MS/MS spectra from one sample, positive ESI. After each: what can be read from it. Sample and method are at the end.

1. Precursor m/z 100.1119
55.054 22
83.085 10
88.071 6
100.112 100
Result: Composition C6H14N+; not identified further. Elutes at 13.9 min. Collision energy 50.
Annotated peaks: 55.054 C4H7+ loss of C2H7N; 83.085 C6H11+ loss of NH3; 100.112 precursor

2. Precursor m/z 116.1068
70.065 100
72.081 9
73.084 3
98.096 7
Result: Composition C6H14NO+; not identified further. Elutes at 13.9 min. Collision energy 50.
Annotated peaks: 70.065 C4H8N+ loss of C2H6O; 72.081 C4H10N+ loss of C2H4O; 98.096 C6H12N+ loss of H2O

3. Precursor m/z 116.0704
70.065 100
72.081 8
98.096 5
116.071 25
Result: Composition C5H10NO2+; not identified further. Likely class: Carboxylic acids and derivatives. Possibly formed in the source. Elutes at 13.9 min. Collision energy 50.
Annotated peaks: 70.065 C4H8N+ loss of CH2O2; 72.081 C4H10N+ loss of CO2; 116.071 precursor

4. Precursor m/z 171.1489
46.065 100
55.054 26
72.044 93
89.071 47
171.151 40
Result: Ion C9H19N2O+, likely [M+H]+ of C9H18N2O; structure open. Likely class: Organic carbonic acids and derivatives. Elutes at 13.9 min. Collision energy 50.
Annotated peaks: 46.065 C2H8N+; 55.054 C4H7+; 72.044 C3H6NO+ loss of C6H13N; 89.071 C3H9N2O+ loss of C6H10; 171.151 precursor
Ranked candidates for C9H18N2O [M+H]+: 3-Cyclohexyl-1,1-dimethylurea, CN(C)C(=O)NC1CCCCC1: 0.31; none of these: 0.69

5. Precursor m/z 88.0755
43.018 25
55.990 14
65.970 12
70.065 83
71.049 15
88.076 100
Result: Composition C4H10NO+; not identified further. Elutes at 13.9 min. Collision energy 50.
Annotated peaks: 43.018 C2H3O+ loss of C2H7N; 70.065 C4H8N+ loss of H2O; 71.049 C4H7O+ loss of NH3; 88.076 precursor

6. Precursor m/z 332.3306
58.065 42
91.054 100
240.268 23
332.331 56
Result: Composition C23H42N+; not identified further. Likely class: Benzene and substituted derivatives. Elutes at 13.9 min. Collision energy 50.
Annotated peaks: 58.065 C3H8N+; 91.054 C7H7+; 240.268 C16H34N+ loss of C7H8; 332.331 precursor

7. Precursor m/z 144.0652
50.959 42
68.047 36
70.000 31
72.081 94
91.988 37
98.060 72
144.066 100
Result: Ion C6H10NO3+, likely [M+H]+ of C6H9NO3; structure open. Likely class: Carboxylic acids and derivatives. Elutes at 13.9 min. Collision energy 50.
Annotated peaks: 72.081 C4H10N+ loss of C2O3; 98.060 C5H8NO+ loss of CH2O2; 144.066 precursor
Ranked candidates for C6H9NO3 [M+H]+: Trimethadione, CN1C(=O)OC(C)(C)C1=O: 0.35; 2-oxa-5-azabicyclo[2.2.1]heptane-6-carboxylic acid, O=C(O)C1NC2COC1C2: 0.03; none of these: 0.62

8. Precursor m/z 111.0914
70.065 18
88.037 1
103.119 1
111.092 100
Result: Composition C6H11N2+; not identified further. Elutes at 13.9 min. Collision energy 50.
Annotated peaks: 70.065 C4H8N+ loss of C2H3N; 111.092 precursor

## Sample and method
Instrument: Thermo Orbitrap Exploris 240
Sample: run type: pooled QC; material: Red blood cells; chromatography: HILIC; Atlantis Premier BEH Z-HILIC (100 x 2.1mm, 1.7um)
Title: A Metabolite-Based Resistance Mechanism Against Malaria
